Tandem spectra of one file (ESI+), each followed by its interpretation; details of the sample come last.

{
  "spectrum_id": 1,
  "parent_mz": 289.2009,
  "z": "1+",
  "data": {"81.070": [30, "C6H9+"],"85.065": [22, "C5H9O+"],"93.070": [12, "C7H9+"],"95.086": [14, "C7H11+"],"97.065": [12, "C6H9O+"],"99.081": [27, "C6H11O+"],"109.101": [26, "C8H13+"],"121.101": [26, "C9H13+"],"137.096": [28, "C9H13O+"],"139.112": [100, "C9H15O+"],"155.107": [18, "C9H15O2+"],"157.123": [92, "C9H17O2+"],"173.118": [24, "C9H17O3+"],"271.192": [31, "C15H27O4+ (loss of H2O)"]}
}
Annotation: Composition C15H29O5+; not identified further. It comes off at 7.7 min.

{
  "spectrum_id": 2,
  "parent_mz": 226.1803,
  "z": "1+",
  "data": {"81.070": [34, "C6H9+"],"83.086": [30, "C6H11+"],"93.070": [14, "C7H9+"],"95.086": [30, "C7H11+"],"97.101": [21, "C7H13+"],"107.086": [24, "C8H11+"],"121.101": [21, "C9H13+"],"163.148": [42, "C12H19+ (loss of CH5NO2)"],"173.133": [12, "C13H17+ (loss of 2 H2O + NH3)"],"180.175": [86, "C12H22N+ (loss of CH2O2)"],"181.159": [14, "C12H21O+ (loss of CH3NO)"],"198.185": 13,"208.170": [18, "C13H22NO+ (loss of H2O)"],"226.180": [100, "precursor"]}
}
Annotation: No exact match. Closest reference: Brassylic acid, O=C(O)CCCCCCCCCCCC(=O)O ([M+H-H2O]+ 227.1642), shifted by -0.9840 (+HN -O). Ion formula C13H24NO2+. Suggests O replaced by NH (such as acid to amide). The link is tentative. It comes off at 7.4 min.

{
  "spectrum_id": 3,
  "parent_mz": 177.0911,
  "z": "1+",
  "data": {"85.029": [7, "C4H5O2+ (loss of C7H8)"],"91.054": [8, "C7H7+ (loss of C4H6O2)"],"105.034": [17, "C7H5O+ (loss of C4H8O)"],"115.054": 3,"117.070": [100, "C9H9+ (loss of C2H4O2)"],"119.086": 2,"131.086": [6, "C10H11+ (loss of CH2O2)"],"135.081": [9, "C9H11O+ (loss of C2H2O)"],"145.065": [32, "C10H9O+ (loss of CH4O)"],"159.081": [10, "C11H11O+ (loss of H2O)"],"177.091": [28, "precursor"]}
}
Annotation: Composition C11H13O2+; not identified further. It comes off at 7.9 min.

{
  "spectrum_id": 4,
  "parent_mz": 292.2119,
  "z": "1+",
  "data": {"81.070": [6, "C6H9+"],"91.054": 3,"93.070": [49, "C7H9+"],"95.086": 3,"105.070": 3,"107.086": [27, "C8H11+"],"109.101": [9, "C8H13+"],"123.117": [100, "C9H15+"],"125.096": [15, "C8H13O+"],"133.101": [53, "C10H13+"],"151.112": [47, "C10H15O+"],"165.128": [11, "C11H17O+"],"183.138": [38, "C11H19O2+"]}
}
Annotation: Composition C14H30NO5+; not identified further. It comes off at 7.5 min.

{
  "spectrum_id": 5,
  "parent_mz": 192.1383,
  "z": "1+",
  "data": {"91.054": 3,"100.076": [11, "C5H10NO+ (loss of C7H8)"],"109.065": 2,"119.049": [90, "C8H7O+ (loss of C4H11N)"],"128.019": 2,"192.138": [100, "precursor"]}
}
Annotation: Best structure, with high confidence: DEET, CCN(CC)C(=O)c1cccc(C)c1 (C12H17NO, [M+H]+). Class: Benzene and substituted derivatives. It comes off at 7.6 min.
Chance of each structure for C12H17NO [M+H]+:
  DEET, CCN(CC)C(=O)c1cccc(C)c1 (0.94)
  none of these (0.06)

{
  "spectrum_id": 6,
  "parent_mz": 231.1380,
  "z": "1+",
  "data": {"121.065": 2,"130.123": 10,"131.126": 13,"145.101": 3,"158.073": 2,"161.096": 3,"171.081": 3,"173.096": [100, "C12H13O+ (loss of C3H6O)"],"213.128": [21, "C15H17O+ (loss of H2O)"],"231.138": [8, "precursor"]}
}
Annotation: Composition C15H19O2+; not identified further. It comes off at 8.0 min.

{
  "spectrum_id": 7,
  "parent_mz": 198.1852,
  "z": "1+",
  "data": {"81.070": [27, "C6H9+"],"83.086": [58, "C6H11+"],"95.086": [22, "C7H11+"],"97.065": [20, "C6H9O+"],"97.101": [47, "C7H13+"],"100.076": [21, "C5H10NO+ (loss of C7H14)"],"107.086": [27, "C8H11+ (loss of C4H13NO)"],"111.081": [19, "C7H11O+ (loss of C5H13N)"],"114.091": [22, "C6H12NO+ (loss of C6H12)"],"121.101": [22, "C9H13+ (loss of C3H11NO)"],"125.096": [15, "C8H13O+ (loss of C4H11N)"],"163.148": [88, "C12H19+ (loss of H2O + NH3)"],"181.159": [52, "C12H21O+ (loss of NH3)"],"198.185": [100, "precursor"]}
}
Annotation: Composition C12H24NO+; not identified further. It comes off at 7.5 min.

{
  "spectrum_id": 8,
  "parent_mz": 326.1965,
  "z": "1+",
  "data": {"109.101": [14, "C8H13+"],"125.060": [7, "C7H9O2+"],"137.096": 3,"149.096": [4, "C10H13O+"],"154.087": [5, "C8H12NO2+"],"154.123": [100, "C9H16NO+"],"172.133": [59, "C9H18NO2+"],"231.138": [4, "C15H19O2+ (loss of C2H9NO3)"],"273.149": [6, "C17H21O3+ (loss of 2 H2O + NH3)"],"273.185": 3,"291.160": [14, "C17H23O4+ (loss of H2O + NH3)"],"291.196": 5,"308.223": 4,"309.170": [13, "C17H25O5+ (loss of NH3)"]}
}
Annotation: Composition C17H28NO5+; not identified further. It comes off at 7.8 min.

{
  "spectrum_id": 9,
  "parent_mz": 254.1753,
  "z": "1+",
  "data": {"125.024": [13, "C6H5O3+"],"153.091": [11, "C9H13O2+"],"160.120": 5,"167.143": [20, "C11H19O+ (loss of C3H5NO2)"],"174.136": 4,"181.086": [96, "C10H13O3+ (loss of C4H11N)"],"198.081": 10,"198.113": [100, "C10H16NO3+ (loss of C4H8)"],"209.154": [11, "C13H21O2+ (loss of CH3NO)"],"218.162": 5,"219.139": [5, "C14H19O2+ (loss of H2O + NH3)"],"236.173": 5,"237.149": [33, "C14H21O3+ (loss of NH3)"],"254.176": [32, "precursor"]}
}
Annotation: Composition C14H24NO3+; not identified further. It comes off at 7.8 min.

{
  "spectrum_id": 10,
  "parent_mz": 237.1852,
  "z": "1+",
  "data": {"81.070": [18, "C6H9+"],"93.070": [13, "C7H9+"],"95.049": [13, "C6H7O+"],"107.086": [21, "C8H11+"],"109.065": [100, "C7H9O+"],"109.101": [15, "C8H13+"],"121.101": [31, "C9H13+"],"123.117": [16, "C9H15+"],"135.117": [53, "C10H15+"],"159.117": [16, "C12H15+ (loss of C3H10O2)"],"191.107": 14,"219.139": 17,"219.174": [22, "C15H23O+ (loss of H2O)"],"237.186": [24, "precursor"]}
}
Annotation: Composition C15H25O2+; not identified further. It comes off at 7.7 min.

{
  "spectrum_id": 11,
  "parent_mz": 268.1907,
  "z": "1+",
  "data": {"95.086": 3,"96.081": [35, "C6H10N+"],"98.096": [9, "C6H12N+"],"109.101": [10, "C8H13+"],"114.091": [17, "C6H12NO+"],"119.086": [9, "C9H11+"],"126.091": [13, "C7H12NO+"],"137.096": [79, "C9H13O+"],"201.159": 6,"232.170": 3,"233.154": [4, "C15H21O2+ (loss of H2O + NH3)"],"250.134": 5,"250.180": [100, "C15H24NO2+ (loss of H2O)"],"268.190": [10, "precursor"]}
}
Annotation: Composition C15H26NO3+; not identified further. It comes off at 7.9 min.
Chance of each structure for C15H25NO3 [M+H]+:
  2-[1-[(2-oxoazepan-1-yl)methyl]cyclohexyl]acetic acid, O=C(O)CC1(CN2CCCCCC2=O)CCCCC1 (0.25)
  none of these (0.75)

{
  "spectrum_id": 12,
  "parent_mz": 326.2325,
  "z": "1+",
  "data": {"93.070": 2,"95.086": 3,"109.101": [14, "C8H13+"],"119.086": 3,"137.096": 3,"154.123": [100, "C9H16NO+"],"172.133": [56, "C9H18NO2+"],"173.117": 3,"193.027": 3,"233.094": 3,"291.159": 4,"291.195": 2,"308.222": 3,"309.170": 2}
}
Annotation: Composition C18H32NO4+; not identified further. It comes off at 7.9 min.

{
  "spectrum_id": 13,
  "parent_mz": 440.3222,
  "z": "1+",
  "data": {"97.065": [23, "C6H9O+"],"101.096": 4,"103.075": [21, "C5H11O2+"],"107.086": 4,"109.065": [4, "C7H9O+"],"115.075": [100, "C6H11O2+"],"117.091": [64, "C6H13O2+"],"153.091": [4, "C9H13O2+"],"173.117": [8, "C9H17O3+"],"175.133": [24, "C9H19O3+"],"231.159": [8, "C12H23O4+"],"233.175": [8, "C12H25O4+"],"387.180": 4,"405.190": 6}
}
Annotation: C21H46NO8+; most likely C21H42O8 as [M+NH4]+. No structure assigned. Class: Organooxygen compounds. It comes off at 7.4 min.

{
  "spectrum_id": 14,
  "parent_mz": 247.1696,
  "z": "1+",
  "data": {"95.086": 3,"107.086": 3,"121.101": [4, "C9H13+"],"124.087": 21,"133.101": 3,"135.081": 3,"145.101": 4,"147.117": 3,"161.133": [5, "C12H17+ (loss of C4H6O2)"],"163.148": [7, "C12H19+ (loss of C4H4O2)"],"177.164": 3,"187.148": [13, "C14H19+ (loss of C2H4O2)"],"193.122": [5, "C12H17O2+ (loss of C4H6)"],"205.159": [100, "C14H21O+ (loss of C2H2O)"]}
}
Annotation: Composition C16H23O2+; not identified further. It comes off at 7.4 min.

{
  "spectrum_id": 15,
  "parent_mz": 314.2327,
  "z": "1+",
  "data": {"95.086": [33, "C7H11+"],"109.065": [55, "C7H9O+"],"125.096": [45, "C8H13O+"],"139.076": [33, "C8H11O2+"],"153.091": [64, "C9H13O2+"],"163.112": [35, "C11H15O+"],"219.175": [100, "C15H23O+ (loss of C2H9NO3)"],"233.154": [37, "C15H21O2+ (loss of C2H11NO2)"],"251.166": 34,"261.185": [32, "C17H25O2+ (loss of 2 H2O + NH3)"],"269.155": 71,"279.160": 60,"279.196": [41, "C17H27O3+ (loss of H2O + NH3)"],"297.174": 37}
}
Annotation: Composition C17H32NO4+; not identified further. It comes off at 7.7 min.

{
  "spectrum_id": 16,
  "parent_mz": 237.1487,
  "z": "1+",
  "data": {"95.086": [41, "C7H11+"],"107.086": [55, "C8H11+"],"109.065": [100, "C7H9O+"],"121.101": [75, "C9H13+"],"135.117": [78, "C10H15+"],"149.096": [53, "C10H13O+ (loss of C4H8O2)"],"159.117": [51, "C12H15+ (loss of C2H6O3)"],"163.112": [36, "C11H15O+ (loss of C3H6O2)"],"177.128": [38, "C12H17O+ (loss of C2H4O2)"],"201.164": 47,"219.102": 40,"219.139": [64, "C14H19O2+ (loss of H2O)"],"219.174": 92,"237.149": [90, "precursor"]}
}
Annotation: Composition C14H21O3+; not identified further. It comes off at 7.8 min.

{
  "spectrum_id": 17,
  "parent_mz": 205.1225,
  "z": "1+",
  "data": {"81.070": [7, "C6H9+"],"95.049": [30, "C6H7O+"],"105.070": [35, "C8H9+"],"109.065": [21, "C7H9O+ (loss of C6H8O)"],"119.086": [16, "C9H11+ (loss of C4H6O2)"],"121.101": [12, "C9H13+ (loss of C4H4O2)"],"135.117": [10, "C10H15+ (loss of C3H2O2)"],"145.101": [53, "C11H13+ (loss of C2H4O2)"],"147.081": [47, "C10H11O+ (loss of C3H6O)"],"159.117": [26, "C12H15+ (loss of CH2O2)"],"163.112": [100, "C11H15O+ (loss of C2H2O)"],"177.127": [7, "C12H17O+ (loss of CO)"],"187.112": [25, "C13H15O+ (loss of H2O)"],"205.123": [77, "precursor"]}
}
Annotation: Composition C13H17O2+; not identified further. It comes off at 7.7 min.

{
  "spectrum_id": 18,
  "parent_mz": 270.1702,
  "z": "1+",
  "data": {"99.044": [22, "C5H7O2+"],"107.086": [24, "C8H11+"],"149.060": 33,"159.117": [20, "C12H15+"],"170.118": [16, "C9H16NO2+"],"179.070": 27,"196.097": [100, "C10H14NO3+ (loss of C4H10O)"],"207.138": [17, "C13H19O2+ (loss of CH5NO2)"],"217.159": 27,"235.134": [24, "C14H19O3+ (loss of H2O + NH3)"],"235.169": 59,"252.167": 16,"253.144": [26, "C14H21O4+ (loss of NH3)"],"253.181": 19}
}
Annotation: Composition C14H24NO4+; not identified further. It comes off at 7.6 min.

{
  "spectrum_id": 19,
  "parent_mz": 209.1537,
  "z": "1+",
  "data": {"93.070": [15, "C7H9+"],"95.086": [16, "C7H11+"],"99.044": [20, "C5H7O2+"],"107.086": [17, "C8H11+"],"123.080": [100, "C8H11O+ (loss of C5H10O)"],"131.086": [12, "C10H11+ (loss of C3H10O2)"],"133.101": [32, "C10H13+ (loss of C3H8O2)"],"135.081": [14, "C9H11O+ (loss of C4H10O)"],"136.048": 16,"149.133": [16, "C11H17+ (loss of C2H4O2)"],"151.112": [43, "C10H15O+ (loss of C3H6O)"],"173.133": [21, "C13H17+ (loss of 2 H2O)"],"191.143": [21, "C13H19O+ (loss of H2O)"],"209.154": [23, "precursor"]}
}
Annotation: Composition C13H21O2+; not identified further. It comes off at 7.4 min.

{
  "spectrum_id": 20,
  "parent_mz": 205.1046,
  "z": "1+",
  "data": {"119.085": [6, "C9H11+ (loss of C4H6S)"],"145.101": [14, "C11H13+ (loss of C2H4S)"],"147.117": [8, "C11H15+ (loss of C2H2S)"],"157.102": [9, "C12H13+ (loss of CH4S)"],"159.117": [16, "C12H15+ (loss of CH2S)"],"162.050": 8,"163.058": [88, "C10H11S+ (loss of C3H6)"],"163.112": 29,"172.125": [45, "C13H16+•"],"176.066": [19, "C11H12S+•"],"177.074": [100, "C11H13S+ (loss of C2H4)"],"187.112": 17,"187.148": 6,"205.105": [70, "precursor"]}
}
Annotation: Composition C13H17S+; not identified further. It comes off at 8.0 min.

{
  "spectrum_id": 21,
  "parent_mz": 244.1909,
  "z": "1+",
  "data": {"81.070": [12, "C6H9+"],"83.086": [9, "C6H11+"],"93.070": [5, "C7H9+"],"95.085": [10, "C7H11+"],"97.101": [7, "C7H13+"],"107.085": [9, "C8H11+"],"121.101": [8, "C9H13+"],"163.148": [20, "C12H19+ (loss of CH7NO3)"],"173.132": [6, "C13H17+ (loss of H9NO3)"],"180.175": [37, "C12H22N+ (loss of CH2O2 + H2O)"],"181.158": [8, "C12H21O+ (loss of CH5NO2)"],"198.185": [7, "C12H24NO+ (loss of CH2O2)"],"208.169": [18, "C13H22NO+ (loss of 2 H2O)"],"226.180": [100, "C13H24NO2+ (loss of H2O)"]}
}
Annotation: C13H26NO3+; most likely C13H25NO3 as [M+H]+. No structure assigned. Class: Fatty Acyls. It comes off at 7.4 min.
Chance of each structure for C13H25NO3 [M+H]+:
  13-amino-13-oxotridecanoic acid, NC(=O)CCCCCCCCCCCC(=O)O (in silico) (0.21)
  none of these (0.79)

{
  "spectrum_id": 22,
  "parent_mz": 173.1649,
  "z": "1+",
  "data": {"100.076": 3,"100.112": 3,"117.102": [20, "C5H13N2O+ (loss of C4H8)"],"128.144": 2,"130.159": [100, "C8H20N+ (loss of HNCO)"],"156.138": [13, "C9H18NO+ (loss of NH3)"],"173.165": [85, "precursor"]}
}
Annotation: C9H21N2O+; most likely C9H20N2O as [M+H]+. No structure assigned. Class: Organic carbonic acids and derivatives. It comes off at 7.3 min.
Chance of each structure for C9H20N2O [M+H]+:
  1,1-dibutylurea, CCCCN(CCCC)C(N)=O (0.46)
  none of these (0.54)

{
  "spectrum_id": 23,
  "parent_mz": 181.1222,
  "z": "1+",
  "data": {"81.070": [2, "C6H9+"],"93.070": [5, "C7H9+ (loss of C4H8O2)"],"95.049": 3,"95.086": [6, "C7H11+ (loss of C4H6O2)"],"107.086": [12, "C8H11+ (loss of C3H6O2)"],"121.101": [9, "C9H13+ (loss of C2H4O2)"],"123.080": [4, "C8H11O+ (loss of C3H6O)"],"125.060": [2, "C7H9O2+ (loss of C4H8)"],"135.117": [21, "C10H15+ (loss of CH2O2)"],"139.076": [4, "C8H11O2+ (loss of C3H6)"],"145.101": [5, "C11H13+ (loss of 2 H2O)"],"149.096": 2,"163.112": [18, "C11H15O+ (loss of H2O)"],"181.122": [100, "precursor"]}
}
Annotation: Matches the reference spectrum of Dihydroactinidiolide. Formula C11H16O2, ion [M+H]+, structure CC1(C)CCCC2(C)OC(=O)C=C12. Compound class: Organoheterocyclic compounds / Benzofurans. It comes off at 8.0 min.

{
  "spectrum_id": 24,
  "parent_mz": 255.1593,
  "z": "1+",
  "data": {"95.049": [100, "C6H7O+"],"95.086": [32, "C7H11+"],"121.101": [28, "C9H13+"],"127.075": [72, "C7H11O2+"],"135.117": [36, "C10H15+"],"145.101": [36, "C11H13+"],"159.117": [29, "C12H15+ (loss of C2H8O4)"],"161.133": [46, "C12H17+ (loss of C2H6O4)"],"181.086": [31, "C10H13O3+ (loss of C4H10O)"],"182.090": 54,"199.116": 51,"201.164": 29,"219.175": 40,"237.186": 44}
}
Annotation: Composition C14H23O4+; not identified further. It comes off at 7.8 min.

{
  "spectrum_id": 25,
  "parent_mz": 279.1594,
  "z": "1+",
  "data": {"93.070": [17, "C7H9+"],"95.086": [14, "C7H11+"],"109.065": [14, "C7H9O+"],"123.081": [25, "C8H11O+"],"133.101": [24, "C10H13+"],"135.081": [14, "C9H11O+"],"165.091": [40, "C10H13O2+"],"183.102": [24, "C10H15O3+ (loss of C6H8O)"],"201.128": [14, "C14H17O+ (loss of C2H6O3)"],"215.143": [14, "C15H19O+ (loss of CH2O2 + H2O)"],"219.138": [14, "C14H19O2+ (loss of C2H4O2)"],"243.138": [34, "C16H19O2+ (loss of 2 H2O)"],"261.148": [100, "C16H21O3+ (loss of H2O)"],"279.159": [74, "precursor"]}
}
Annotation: C16H23O4+; most likely C16H22O4 as [M+H]+. No structure assigned. It comes off at 7.4 min.

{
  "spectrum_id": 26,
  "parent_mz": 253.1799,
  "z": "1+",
  "data": {"95.086": [22, "C7H11+"],"105.070": [22, "C8H9+"],"107.086": [20, "C8H11+"],"119.086": [37, "C9H11+"],"133.101": [36, "C10H13+"],"143.086": 23,"147.117": [32, "C11H15+"],"157.101": [42, "C12H13+ (loss of C3H12O3)"],"159.117": [100, "C12H15+ (loss of C3H10O3)"],"161.096": 22,"173.133": [82, "C13H17+ (loss of C2H8O3)"],"199.148": [56, "C15H19+ (loss of 3 H2O)"],"217.159": [58, "C15H21O+ (loss of 2 H2O)"],"235.169": [46, "C15H23O2+ (loss of H2O)"]}
}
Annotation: C15H25O3+; most likely C15H24O3 as [M+H]+. No structure assigned. It comes off at 7.5 min.

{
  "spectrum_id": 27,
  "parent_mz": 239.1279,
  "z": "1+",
  "data": {"95.049": [33, "C6H7O+"],"105.034": [100, "C7H5O+"],"109.101": 4,"113.060": [37, "C6H9O2+"],"117.091": 3,"119.086": [5, "C9H11+"],"121.101": [11, "C9H13+"],"145.101": [6, "C11H13+ (loss of C2H6O4)"],"159.117": 3,"161.133": 4,"163.075": [94, "C10H11O2+ (loss of C3H8O2)"],"185.133": 5,"203.143": 5,"221.154": 6}
}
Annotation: C13H19O4+; most likely C13H18O4 as [M+H]+. No structure assigned. Class: Benzene and substituted derivatives. It comes off at 7.8 min.

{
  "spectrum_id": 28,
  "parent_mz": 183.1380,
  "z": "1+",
  "data": {"81.070": [20, "C6H9+"],"91.054": [15, "C7H7+ (loss of C4H12O2)"],"93.070": [100, "C7H9+ (loss of C4H10O2)"],"95.049": [7, "C6H7O+ (loss of C5H12O)"],"95.086": [15, "C7H11+ (loss of C4H8O2)"],"105.070": [15, "C8H9+ (loss of C3H10O2)"],"107.086": [86, "C8H11+ (loss of C3H8O2)"],"109.101": [20, "C8H13+ (loss of C3H6O2)"],"123.117": [39, "C9H15+ (loss of C2H4O2)"],"125.096": [60, "C8H13O+ (loss of C3H6O)"],"133.101": [35, "C10H13+ (loss of CH6O2)"],"151.112": [25, "C10H15O+ (loss of CH4O)"],"165.128": [4, "C11H17O+ (loss of H2O)"],"183.138": [22, "precursor"]}
}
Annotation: Composition C11H19O2+; not identified further. It comes off at 7.5 min.

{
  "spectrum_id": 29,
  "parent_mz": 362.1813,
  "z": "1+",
  "data": {"83.049": [5, "C5H7O+"],"85.065": 3,"95.085": 4,"99.044": [4, "C5H7O2+"],"107.086": 3,"111.044": [7, "C6H7O2+"],"135.117": [4, "C10H15+"],"155.070": [50, "C8H11O3+"],"163.112": [4, "C11H15O+"],"173.081": [40, "C8H13O4+"],"187.148": 3,"217.107": [24, "C10H17O5+"],"327.162": 16,"345.155": [100, "C16H25O8+ (loss of NH3)"]}
}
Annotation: C16H28NO8+; most likely C16H24O8 as [M+NH4]+. No structure assigned. Class: Carboxylic acids and derivatives. It comes off at 7.7 min.
Chance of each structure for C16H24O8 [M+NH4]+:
  1,4,11,14-tetraoxacycloicosane-5,10,15,20-tetrone, O=C1CCCCC(=O)OCCOC(=O)CCCCC(=O)OCCO1 (0.42)
  1,6,11,16-tetraoxacycloicosane-2,5,12,15-tetrone, O=C1CCC(=O)OCCCCOC(=O)CCC(=O)OCCCCO1 (0.03)
  none of these (0.55)

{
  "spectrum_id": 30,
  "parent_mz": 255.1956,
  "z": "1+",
  "data": {"93.070": [12, "C7H9+"],"95.049": [22, "C6H7O+"],"95.086": [15, "C7H11+"],"107.086": [19, "C8H11+"],"109.065": [12, "C7H9O+"],"121.101": [36, "C9H13+"],"123.117": [14, "C9H15+"],"127.075": [11, "C7H11O2+"],"135.117": [100, "C10H15+"],"159.117": [19, "C12H15+ (loss of C3H12O3)"],"181.122": [23, "C11H17O2+ (loss of C4H10O)"],"201.164": [19, "C15H21+ (loss of 3 H2O)"],"219.174": [16, "C15H23O+ (loss of 2 H2O)"],"237.185": [62, "C15H25O2+ (loss of H2O)"]}
}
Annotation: Composition C15H27O3+; not identified further. It comes off at 7.7 min.

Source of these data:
Source given for the study: environmental samples
Acquired on: Q Exactive
Study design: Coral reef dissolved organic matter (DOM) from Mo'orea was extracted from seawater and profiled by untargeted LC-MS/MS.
Material: seawater DOM (PPL extract)
Method: Q Exactive LC-MS/MS, PPL extract
Setting: coral reef, Mo'orea
Study: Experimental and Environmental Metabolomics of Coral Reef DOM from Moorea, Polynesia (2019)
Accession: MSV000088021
